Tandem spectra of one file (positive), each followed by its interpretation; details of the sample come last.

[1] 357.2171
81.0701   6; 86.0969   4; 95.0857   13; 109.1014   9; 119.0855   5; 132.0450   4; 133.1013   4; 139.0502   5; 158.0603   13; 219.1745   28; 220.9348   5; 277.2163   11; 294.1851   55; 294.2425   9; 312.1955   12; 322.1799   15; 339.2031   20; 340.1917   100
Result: C21H29N2O3+; most likely C21H28N2O3 as [M+H]+. No structure assigned. (p = 0.84). Retention 4.6 min.
Peak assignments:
81.0701 = C6H9+
86.0969 = C5H12N+
95.0857 = C7H11+
109.1014 = C8H13+
119.0855 = C9H11+
132.0450 = C8H6NO+
133.1013 = C10H13+
139.0502 = C6H7N2O2+
158.0603 = C10H8NO+
219.1745 = C15H23O+
294.1851 = C20H24NO+ (loss of CH5NO2)
312.1955 = C20H26NO2+ (loss of CH3NO)
322.1799 = C21H24NO2+ (loss of H2O + NH3)
340.1917 = C21H26NO3+ (loss of NH3)

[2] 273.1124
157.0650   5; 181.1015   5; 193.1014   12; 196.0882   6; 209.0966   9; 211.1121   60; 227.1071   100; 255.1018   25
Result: C16H17O4+; most likely C16H16O4 as [M+H]+. No structure assigned. (p = 0.94). Retention 4.3 min.
Peak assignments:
157.0650 = C11H9O+
181.1015 = C14H13+ (loss of C2H4O4)
193.1014 = C15H13+ (loss of CH4O4)
209.0966 = C15H13O+ (loss of CH2O2 + H2O)
211.1121 = C15H15O+ (loss of CH2O3)
227.1071 = C15H15O2+ (loss of CH2O2)
255.1018 = C16H15O3+ (loss of H2O)

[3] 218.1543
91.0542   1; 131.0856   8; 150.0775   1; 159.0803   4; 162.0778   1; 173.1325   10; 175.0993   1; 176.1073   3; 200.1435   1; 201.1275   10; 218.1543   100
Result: C14H20NO+; most likely C14H19NO as [M+H]+. No structure assigned. (p = 0.93). Retention 4.4 min.
Peak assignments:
91.0542 = C7H7+
131.0856 = C10H11+ (loss of C4H9NO)
159.0803 = C11H11O+ (loss of C3H9N)
173.1325 = C13H17+ (loss of CH3NO)
176.1073 = C11H14NO+ (loss of C3H6)
200.1435 = C14H18N+ (loss of H2O)
201.1275 = C14H17O+ (loss of NH3)
218.1543 = C14H20NO+ (precursor)
Structure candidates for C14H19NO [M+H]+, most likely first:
3,3-dimethyl-7-propan-2-yl-2,4-dihydroisoquinolin-1-one, CC(C)c1ccc2c(c1)C(=O)NC(C)(C)C2 0.22
3,3-di(propan-2-yl)-2H-isoindol-1-one, CC(C)C1(C(C)C)NC(=O)c2ccccc21 0.07
not listed 0.71

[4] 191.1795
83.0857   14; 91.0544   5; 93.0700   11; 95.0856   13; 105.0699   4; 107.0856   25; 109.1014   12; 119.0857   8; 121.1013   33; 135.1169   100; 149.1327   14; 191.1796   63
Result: The ion is C14H23+. (p = 1.00). Retention 4.7 min.
Peak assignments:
83.0857 = C6H11+
91.0544 = C7H7+
93.0700 = C7H9+ (loss of C7H14)
95.0856 = C7H11+ (loss of C7H12)
105.0699 = C8H9+ (loss of C6H14)
107.0856 = C8H11+ (loss of C6H12)
109.1014 = C8H13+ (loss of C6H10)
119.0857 = C9H11+ (loss of C5H12)
121.1013 = C9H13+ (loss of C5H10)
135.1169 = C10H15+ (loss of C4H8)
149.1327 = C11H17+ (loss of C3H6)
191.1796 = C14H23+ (precursor)

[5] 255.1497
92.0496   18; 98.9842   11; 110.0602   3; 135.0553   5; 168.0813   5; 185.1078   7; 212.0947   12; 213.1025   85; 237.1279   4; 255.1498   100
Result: The ion is C16H19N2O+. (p = 0.99). Retention 4.6 min.
Peak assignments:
92.0496 = C6H6N+
110.0602 = C6H8NO+
135.0553 = C7H7N2O+
168.0813 = C12H10N+ (loss of C4H9NO)
185.1078 = C12H13N2+ (loss of C4H6O)
212.0947 = C13H12N2O+•
213.1025 = C13H13N2O+ (loss of C3H6)
255.1498 = C16H19N2O+ (precursor)

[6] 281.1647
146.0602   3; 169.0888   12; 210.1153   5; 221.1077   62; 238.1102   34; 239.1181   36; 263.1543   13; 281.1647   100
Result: C18H21N2O+; most likely C18H20N2O as [M+H]+. No structure assigned. (p = 0.96). Retention 4.6 min.
Peak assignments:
146.0602 = C9H8NO+
169.0888 = C12H11N+•
221.1077 = C15H13N2+ (loss of C3H8O)
238.1102 = C15H14N2O+•
239.1181 = C15H15N2O+ (loss of C3H6)
263.1543 = C18H19N2+ (loss of H2O)
281.1647 = C18H21N2O+ (precursor)

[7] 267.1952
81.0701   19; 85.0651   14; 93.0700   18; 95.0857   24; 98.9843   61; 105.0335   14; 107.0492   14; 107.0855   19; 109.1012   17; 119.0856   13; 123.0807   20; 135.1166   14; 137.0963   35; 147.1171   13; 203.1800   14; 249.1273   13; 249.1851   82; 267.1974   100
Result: The ion is C16H27O3+. (p = 0.99). Retention 4.6 min.
Peak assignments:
81.0701 = C6H9+
85.0651 = C5H9O+
93.0700 = C7H9+
95.0857 = C7H11+
105.0335 = C7H5O+
107.0492 = C7H7O+
107.0855 = C8H11+
109.1012 = C8H13+
119.0856 = C9H11+
123.0807 = C8H11O+
135.1166 = C10H15+
137.0963 = C9H13O+
147.1171 = C11H15+
203.1800 = C15H23+ (loss of CH2O2 + H2O)
249.1851 = C16H25O2+ (loss of H2O)
267.1974 = C16H27O3+ (precursor)

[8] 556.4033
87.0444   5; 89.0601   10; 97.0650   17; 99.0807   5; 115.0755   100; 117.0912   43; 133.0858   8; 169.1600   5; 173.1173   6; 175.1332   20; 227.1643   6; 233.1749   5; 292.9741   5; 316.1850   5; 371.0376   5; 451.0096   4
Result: C27H58NO10+; most likely C27H54O10 as [M+NH4]+. No structure assigned. (p = 0.95). Retention 4.4 min.
Peak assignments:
87.0444 = C4H7O2+
89.0601 = C4H9O2+
97.0650 = C6H9O+
99.0807 = C6H11O+
115.0755 = C6H11O2+
117.0912 = C6H13O2+
133.0858 = C6H13O3+
173.1173 = C9H17O3+
175.1332 = C9H19O3+
227.1643 = C13H23O3+
233.1749 = C12H25O4+

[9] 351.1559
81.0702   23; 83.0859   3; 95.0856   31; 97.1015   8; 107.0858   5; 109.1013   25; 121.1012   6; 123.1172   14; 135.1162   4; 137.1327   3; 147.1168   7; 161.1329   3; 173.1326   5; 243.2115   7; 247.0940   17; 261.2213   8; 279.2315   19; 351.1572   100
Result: The ion is C20H24NaO4+. This ion alone may not settle the call. (p = 0.92). Retention 4.5 min.
Peak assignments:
81.0702 = C6H9+
83.0859 = C6H11+
95.0856 = C7H11+
97.1015 = C7H13+
107.0858 = C8H11+
109.1013 = C8H13+
121.1012 = C9H13+
123.1172 = C9H15+
135.1162 = C10H15+
137.1327 = C10H17+
147.1168 = C11H15+
161.1329 = C12H17+
173.1326 = C13H17+
247.0940 = C12H16NaO4+
351.1572 = C20H24NaO4+ (precursor)

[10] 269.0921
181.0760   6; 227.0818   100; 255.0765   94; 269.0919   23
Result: C15H13N2O3+; most likely C15H12N2O3 as [M+H]+. No structure assigned. Likely class: Harmala alkaloids. (p = 1.00). Retention 4.5 min.
Peak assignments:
181.0760 = C12H9N2+ (loss of C3H4O3)
227.0818 = C13H11N2O2+ (loss of C2H2O)
255.0765 = C14H11N2O3+ (loss of CH2)
269.0919 = C15H13N2O3+ (precursor)
Structure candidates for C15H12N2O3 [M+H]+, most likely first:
COC(=O)c1cc2c([nH]c3ccccc32)c(C(C)=O)n1 0.25
COC(=O)c1cc2c([nH]c3ccccc32)c(C=CO)n1 (in silico) 0.05
COC(=O)c1nc(C=O)c2[nH]c3ccccc3c2c1C 0.05
not listed 0.65

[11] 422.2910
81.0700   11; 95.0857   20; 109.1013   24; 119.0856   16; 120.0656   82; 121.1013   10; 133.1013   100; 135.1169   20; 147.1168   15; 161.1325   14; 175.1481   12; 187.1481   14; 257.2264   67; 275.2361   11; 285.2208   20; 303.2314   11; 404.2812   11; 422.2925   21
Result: C24H40NO5+; most likely C24H39NO5 as [M+H]+. No structure assigned. (p = 0.84). Retention 4.4 min.
Peak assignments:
81.0700 = C6H9+
95.0857 = C7H11+
109.1013 = C8H13+
119.0856 = C9H11+
120.0656 = C4H10NO3+
121.1013 = C9H13+
133.1013 = C10H13+
135.1169 = C10H15+
147.1168 = C11H15+
161.1325 = C12H17+
175.1481 = C13H19+
187.1481 = C14H19+
257.2264 = C19H29+
275.2361 = C19H31O+
285.2208 = C20H29O+
303.2314 = C20H31O2+
404.2812 = C24H38NO4+ (loss of H2O)
422.2925 = C24H40NO5+ (precursor)

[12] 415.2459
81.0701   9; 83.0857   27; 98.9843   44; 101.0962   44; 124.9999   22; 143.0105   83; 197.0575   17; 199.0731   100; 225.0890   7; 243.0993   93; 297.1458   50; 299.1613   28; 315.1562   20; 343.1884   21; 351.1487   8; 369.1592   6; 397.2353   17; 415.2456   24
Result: [M+H]+ of C18H39O8P; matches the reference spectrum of CCCCOCCOP(=O)(OCCOCCCC)OCCOCCC(C)O. Stereochemistry is not determined. Retention 4.5 min.
Peak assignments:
81.0701 = C6H9+
83.0857 = C6H11+
98.9843 = H4O4P+
101.0962 = C6H13O+ (piece *CCOCCCC)
124.9999 = C2H6O4P+
143.0105 = C2H8O5P+
197.0575 = C6H14O5P+
199.0731 = C6H16O5P+
225.0890 = C8H18O5P+
243.0993 = C8H20O6P+
297.1458 = C12H26O6P+
299.1613 = C12H28O6P+
315.1562 = C12H28O7P+ (piece *OP(=O)(OCCOCCCC)OCCOCCC(C)O)
343.1884 = C14H32O7P+ (loss of C4H8O)
397.2353 = C18H38O7P+ (loss of H2O)
415.2456 = C18H40O8P+ (precursor)

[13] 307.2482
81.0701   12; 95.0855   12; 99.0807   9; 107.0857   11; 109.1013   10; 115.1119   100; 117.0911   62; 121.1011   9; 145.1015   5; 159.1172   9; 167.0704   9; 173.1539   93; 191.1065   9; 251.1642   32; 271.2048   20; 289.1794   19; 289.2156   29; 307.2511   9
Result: C16H35O5+; most likely C16H34O5 as [M+H]+. No structure assigned. Likely class: Organooxygen compounds. (p = 0.96). Retention 4.5 min.
Peak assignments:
81.0701 = C6H9+
95.0855 = C7H11+
99.0807 = C6H11O+
107.0857 = C8H11+
109.1013 = C8H13+
115.1119 = C7H15O+
117.0911 = C6H13O2+
121.1011 = C9H13+
145.1015 = C11H13+
159.1172 = C12H15+
173.1539 = C10H21O2+
307.2511 = C16H35O5+ (precursor)

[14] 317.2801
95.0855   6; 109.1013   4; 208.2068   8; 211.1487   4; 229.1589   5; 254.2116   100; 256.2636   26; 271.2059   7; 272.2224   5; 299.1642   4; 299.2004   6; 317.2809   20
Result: The ion is C17H37N2O3+. (p = 0.94). Retention 4.4 min.
Peak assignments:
95.0855 = C7H11+
109.1013 = C8H13+
208.2068 = C14H26N+
254.2116 = C15H28NO2+ (loss of C2H9NO)
256.2636 = C16H34NO+ (loss of CH3NO2)
272.2224 = C15H30NO3+ (loss of C2H7N)
317.2809 = C17H37N2O3+ (precursor)

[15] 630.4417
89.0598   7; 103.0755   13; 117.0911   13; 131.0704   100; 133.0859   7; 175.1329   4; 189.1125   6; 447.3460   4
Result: C30H64NO12+; most likely C30H60O12 as [M+NH4]+. No structure assigned. (p = 0.95). Retention 4.5 min.
Peak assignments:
89.0598 = C4H9O2+
103.0755 = C5H11O2+
117.0911 = C6H13O2+
131.0704 = C6H11O3+
133.0859 = C6H13O3+
175.1329 = C9H19O3+
189.1125 = C9H17O4+
Structure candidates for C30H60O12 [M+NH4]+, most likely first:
CC(O)COC(C)COC(C)COC(C)COC(C)COC(C)COC(C)COC(C)COC(C)COC(C)C(=O)O (in silico) 0.09
CC(O)COC(C)COC(C)COC(C)COC(C)COC(C)COC(C)COC(C)COC(C)COCCC(=O)O 0.06
not listed 0.85

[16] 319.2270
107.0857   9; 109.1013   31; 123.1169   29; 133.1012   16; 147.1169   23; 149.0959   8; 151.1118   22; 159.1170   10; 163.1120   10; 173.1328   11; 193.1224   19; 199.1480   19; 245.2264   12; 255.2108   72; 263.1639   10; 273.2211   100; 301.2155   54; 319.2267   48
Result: The ion is C20H31O3+. Likely class: Prenol lipids. (p = 1.00). Retention 4.4 min.
Peak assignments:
107.0857 = C8H11+
109.1013 = C8H13+
123.1169 = C9H15+
133.1012 = C10H13+
147.1169 = C11H15+
149.0959 = C10H13O+
151.1118 = C10H15O+
159.1170 = C12H15+
163.1120 = C11H15O+
173.1328 = C13H17+
193.1224 = C12H17O2+
199.1480 = C15H19+
245.2264 = C18H29+ (loss of C2H2O3)
255.2108 = C19H27+ (loss of CH2O2 + H2O)
263.1639 = C16H23O3+ (loss of C4H8)
273.2211 = C19H29O+ (loss of CH2O2)
301.2155 = C20H29O2+ (loss of H2O)
319.2267 = C20H31O3+ (precursor)

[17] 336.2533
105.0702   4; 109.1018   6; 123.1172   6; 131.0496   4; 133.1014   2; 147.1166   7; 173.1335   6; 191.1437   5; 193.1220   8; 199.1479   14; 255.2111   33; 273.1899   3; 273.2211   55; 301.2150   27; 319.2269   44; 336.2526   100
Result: The ion is C20H34NO3+. Likely class: Prenol lipids. (p = 1.00). Retention 4.4 min.
Peak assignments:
105.0702 = C8H9+
109.1018 = C8H13+
123.1172 = C9H15+
131.0496 = C9H7O+
133.1014 = C10H13+
147.1166 = C11H15+
173.1335 = C13H17+
191.1437 = C13H19O+
193.1220 = C12H17O2+
255.2111 = C19H27+ (loss of CH7NO3)
273.2211 = C19H29O+ (loss of CH5NO2)
301.2150 = C20H29O2+ (loss of H2O + NH3)
319.2269 = C20H31O3+ (loss of NH3)
336.2526 = C20H34NO3+ (precursor)

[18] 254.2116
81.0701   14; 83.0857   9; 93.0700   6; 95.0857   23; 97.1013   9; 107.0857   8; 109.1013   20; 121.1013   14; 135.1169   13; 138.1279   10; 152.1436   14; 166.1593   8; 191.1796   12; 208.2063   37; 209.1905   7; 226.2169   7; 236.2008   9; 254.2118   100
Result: The ion is C15H28NO2+. (p = 0.99) Possibly an in-source product of scan 14. Retention 4.4 min.
Peak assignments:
81.0701 = C6H9+
83.0857 = C6H11+
93.0700 = C7H9+
95.0857 = C7H11+
97.1013 = C7H13+
107.0857 = C8H11+
109.1013 = C8H13+
121.1013 = C9H13+
135.1169 = C10H15+
138.1279 = C9H16N+
152.1436 = C10H18N+
166.1593 = C11H20N+ (loss of C4H8O2)
191.1796 = C14H23+ (loss of CH5NO2)
208.2063 = C14H26N+ (loss of CH2O2)
209.1905 = C14H25O+ (loss of CH3NO)
226.2169 = C14H28NO+ (loss of CO)
236.2008 = C15H26NO+ (loss of H2O)
254.2118 = C15H28NO2+ (precursor)

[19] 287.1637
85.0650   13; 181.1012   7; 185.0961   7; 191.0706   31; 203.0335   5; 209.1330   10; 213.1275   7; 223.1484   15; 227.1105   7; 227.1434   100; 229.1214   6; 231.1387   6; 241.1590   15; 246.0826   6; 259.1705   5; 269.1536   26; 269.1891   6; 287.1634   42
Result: The ion is C18H23O3+. (p = 0.97). Retention 4.4 min.
Peak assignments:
85.0650 = C5H9O+
181.1012 = C14H13+
185.0961 = C13H13O+
191.0706 = C11H11O3+ (loss of C7H12)
209.1330 = C16H17+ (loss of C2H6O3)
213.1275 = C15H17O+ (loss of C3H6O2)
223.1484 = C17H19+ (loss of CH2O2 + H2O)
227.1434 = C16H19O+ (loss of C2H4O2)
229.1214 = C15H17O2+ (loss of C3H6O)
231.1387 = C15H19O2+ (loss of C3H4O)
241.1590 = C17H21O+ (loss of CH2O2)
259.1705 = C17H23O2+ (loss of CO)
269.1536 = C18H21O2+ (loss of H2O)
287.1634 = C18H23O3+ (precursor)

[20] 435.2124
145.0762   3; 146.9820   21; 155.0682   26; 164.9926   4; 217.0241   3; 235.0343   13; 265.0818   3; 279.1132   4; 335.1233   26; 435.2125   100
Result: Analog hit: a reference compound | CCCCOCCOP(=O)(OCCOCCCC)OCCOCCC(C)O | [M+Na]+ | delta -2.0157 | -H2. That gives C18H37O8P ([M+Na]+). Reads as two fewer hydrogens (one more ring or double bond). The scaffold is a hypothesis. Retention 4.7 min.
Peak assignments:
146.9820 = C2H5NaO4P+
155.0682 = C6H12NaO3+
164.9926 = C2H7NaO5P+
217.0241 = C6H11NaO5P+
235.0343 = C6H13NaO6P+
335.1233 = C12H25NaO7P+
435.2125 = C18H37NaO8P+ (precursor)

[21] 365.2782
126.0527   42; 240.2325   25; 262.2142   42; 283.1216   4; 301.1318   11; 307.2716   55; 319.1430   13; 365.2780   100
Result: [M+Na]+ of C19H38N2O3: Lauramidopropyl betaine, CCCCCCCCCCCC(=O)NCCC[N+](C)(C)CC(=O)[O-], or an isomer much like it. (p = 0.93). Retention 4.3 min.
Peak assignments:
126.0527 = C4H9NNaO2+
240.2325 = C15H30NO+
262.2142 = C15H29NNaO+
307.2716 = C17H36N2NaO+ (loss of C2H2O2)
365.2780 = C19H38N2NaO3+ (precursor)
Structure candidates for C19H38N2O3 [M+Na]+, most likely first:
Lauramidopropyl betaine, CCCCCCCCCCCC(=O)NCCC[N+](C)(C)CC(=O)[O-] 0.93
not listed 0.07

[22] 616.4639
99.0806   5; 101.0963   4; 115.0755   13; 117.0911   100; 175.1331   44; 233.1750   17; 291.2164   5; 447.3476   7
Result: [M+NH4]+ of C30H62O11: PPG (10), CC(O)COC(C)COC(C)COC(C)COC(C)COC(C)COC(C)COC(C)COC(C)COC(C)CO, or an isomer much like it. Likely class: Organooxygen compounds. (p = 0.95). Retention 4.5 min.
Peak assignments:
99.0806 = C6H11O+
101.0963 = C6H13O+
115.0755 = C6H11O2+
117.0911 = C6H13O2+
175.1331 = C9H19O3+
233.1750 = C12H25O4+
291.2164 = C15H31O5+
Structure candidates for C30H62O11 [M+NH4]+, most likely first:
PPG (10), CC(O)COC(C)COC(C)COC(C)COC(C)COC(C)COC(C)COC(C)COC(C)COC(C)CO 0.48
CC(O)COC(C)COC(C)COC(C)COC(C)COCC(C)OCC(C)OCC(C)OCC(C)OCC(C)O 0.10
not listed 0.42

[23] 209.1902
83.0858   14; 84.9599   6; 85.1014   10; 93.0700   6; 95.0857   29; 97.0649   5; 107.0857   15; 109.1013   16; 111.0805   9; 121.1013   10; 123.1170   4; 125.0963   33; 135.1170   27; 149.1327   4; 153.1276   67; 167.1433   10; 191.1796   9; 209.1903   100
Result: The ion is C14H25O+. (p = 1.00). Retention 4.6 min.
Peak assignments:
83.0858 = C6H11+
85.1014 = C6H13+
93.0700 = C7H9+
95.0857 = C7H11+
97.0649 = C6H9O+
107.0857 = C8H11+
109.1013 = C8H13+
111.0805 = C7H11O+ (loss of C7H14)
121.1013 = C9H13+ (loss of C5H12O)
123.1170 = C9H15+ (loss of C5H10O)
125.0963 = C8H13O+ (loss of C6H12)
135.1170 = C10H15+ (loss of C4H10O)
149.1327 = C11H17+ (loss of C3H8O)
153.1276 = C10H17O+ (loss of C4H8)
167.1433 = C11H19O+ (loss of C3H6)
191.1796 = C14H23+ (loss of H2O)
209.1903 = C14H25O+ (precursor)
Structure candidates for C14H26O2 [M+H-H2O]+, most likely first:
2,4,7,9-Tetramethyl-5-decyne-4,7-diol, CC(C)CC(C)(O)C#CC(C)(O)CC(C)C 0.30
not listed 0.70

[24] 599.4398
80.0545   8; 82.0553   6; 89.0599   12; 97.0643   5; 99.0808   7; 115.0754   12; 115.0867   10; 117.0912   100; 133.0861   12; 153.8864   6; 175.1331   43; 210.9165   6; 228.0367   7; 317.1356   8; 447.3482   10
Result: [M+H]+ of C30H62O11: PPG (10), CC(O)COC(C)COC(C)COC(C)COC(C)COC(C)COC(C)COC(C)COC(C)COC(C)CO, or an isomer much like it. (p = 0.92). Retention 4.5 min.
Peak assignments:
89.0599 = C4H9O2+
97.0643 = C6H9O+
99.0808 = C6H11O+
115.0754 = C6H11O2+
117.0912 = C6H13O2+
133.0861 = C6H13O3+
175.1331 = C9H19O3+
Structure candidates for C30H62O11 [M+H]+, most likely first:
PPG (10), CC(O)COC(C)COC(C)COC(C)COC(C)COC(C)COC(C)COC(C)COC(C)COC(C)CO 0.48
CC(O)COC(C)COC(C)COC(C)COC(C)COCC(C)OCC(C)OCC(C)OCC(C)OCC(C)O 0.09
not listed 0.43

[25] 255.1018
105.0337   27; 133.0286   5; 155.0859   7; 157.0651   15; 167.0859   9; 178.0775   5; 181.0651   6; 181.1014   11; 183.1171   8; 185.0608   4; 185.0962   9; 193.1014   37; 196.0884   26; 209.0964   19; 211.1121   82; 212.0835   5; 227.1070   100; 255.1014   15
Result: The ion is C16H15O3+. (p = 1.00). Retention 4.3 min.
Peak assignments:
105.0337 = C7H5O+
133.0286 = C8H5O2+
155.0859 = C12H11+
157.0651 = C11H9O+ (loss of C5H6O2)
167.0859 = C13H11+ (loss of C3H4O3)
181.0651 = C13H9O+ (loss of C3H6O2)
181.1014 = C14H13+ (loss of C2H2O3)
183.1171 = C14H15+ (loss of C2O3)
185.0608 = C12H9O2+ (loss of C4H6O)
185.0962 = C13H13O+ (loss of C3H2O2)
193.1014 = C15H13+ (loss of CH2O3)
196.0884 = C14H12O+•
209.0964 = C15H13O+ (loss of CH2O2)
211.1121 = C15H15O+ (loss of CO2)
227.1070 = C15H15O2+ (loss of CO)
255.1014 = C16H15O3+ (precursor)

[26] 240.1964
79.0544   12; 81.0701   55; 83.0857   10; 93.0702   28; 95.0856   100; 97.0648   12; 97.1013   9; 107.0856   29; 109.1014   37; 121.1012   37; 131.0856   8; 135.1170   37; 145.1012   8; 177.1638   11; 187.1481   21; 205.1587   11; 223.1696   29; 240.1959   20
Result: The ion is C14H26NO2+. (p = 0.99). Retention 4.4 min.
Peak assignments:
79.0544 = C6H7+
81.0701 = C6H9+
83.0857 = C6H11+
93.0702 = C7H9+
95.0856 = C7H11+
97.0648 = C6H9O+
97.1013 = C7H13+
107.0856 = C8H11+
109.1014 = C8H13+
121.1012 = C9H13+
131.0856 = C10H11+
135.1170 = C10H15+
145.1012 = C11H13+ (loss of C3H13NO2)
177.1638 = C13H21+ (loss of CH5NO2)
187.1481 = C14H19+ (loss of 2 H2O + NH3)
205.1587 = C14H21O+ (loss of H2O + NH3)
223.1696 = C14H23O2+ (loss of NH3)
240.1959 = C14H26NO2+ (precursor)

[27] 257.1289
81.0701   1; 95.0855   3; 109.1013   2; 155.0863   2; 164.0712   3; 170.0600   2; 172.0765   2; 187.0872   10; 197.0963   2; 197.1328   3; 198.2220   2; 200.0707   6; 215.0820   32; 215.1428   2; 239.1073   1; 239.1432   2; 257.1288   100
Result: Level 3: C15H16N2O2 | [M+H]+ | IPPD-Q or isomer | CC(C)NC1=CC(=O)C(Nc2ccccc2)=CC1=O. Retention 4.4 min.
Peak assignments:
164.0712 = C9H10NO2+ (loss of C6H7N)
170.0600 = C11H8NO+ (loss of C4H9NO)
172.0765 = C11H10NO+ (loss of C4H7NO)
187.0872 = C11H11N2O+ (loss of C4H6O)
200.0707 = C12H10NO2+ (loss of C3H7N)
215.0820 = C12H11N2O2+ (loss of C3H6)
257.1288 = C15H17N2O2+ (precursor)

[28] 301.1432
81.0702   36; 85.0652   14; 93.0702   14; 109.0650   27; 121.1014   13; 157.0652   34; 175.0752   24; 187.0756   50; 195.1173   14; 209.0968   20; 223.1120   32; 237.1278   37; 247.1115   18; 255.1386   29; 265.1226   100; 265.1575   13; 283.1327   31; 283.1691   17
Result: The ion is C18H21O4+. (p = 1.00). Retention 4.3 min.
Peak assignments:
81.0702 = C6H9+
85.0652 = C5H9O+
93.0702 = C7H9+
109.0650 = C7H9O+
121.1014 = C9H13+
157.0652 = C11H9O+
175.0752 = C11H11O2+
187.0756 = C12H11O2+
195.1173 = C15H15+
209.0968 = C15H13O+ (loss of C3H8O3)
223.1120 = C16H15O+ (loss of C2H6O3)
237.1278 = C17H17O+ (loss of CH2O2 + H2O)
247.1115 = C18H15O+ (loss of 3 H2O)
255.1386 = C17H19O2+ (loss of CH2O2)
265.1226 = C18H17O2+ (loss of 2 H2O)
283.1327 = C18H19O3+ (loss of H2O)

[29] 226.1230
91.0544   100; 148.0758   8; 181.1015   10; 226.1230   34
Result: The ion is C15H16NO+. (p = 1.00). Retention 4.4 min.
Peak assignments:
91.0544 = C7H7+
148.0758 = C9H10NO+ (loss of C6H6)
181.1015 = C14H13+ (loss of CH3NO)
226.1230 = C15H16NO+ (precursor)

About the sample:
Organism or sample type: Amycolatopsis
Instrument: Q-Exactive
Preparation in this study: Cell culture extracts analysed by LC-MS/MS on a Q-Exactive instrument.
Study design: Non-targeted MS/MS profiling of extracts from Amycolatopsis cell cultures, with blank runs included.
Method: Q-Exactive LC-MS/MS
Material: cell culture extract
Project: Amycolatopsis Extracts
MassIVE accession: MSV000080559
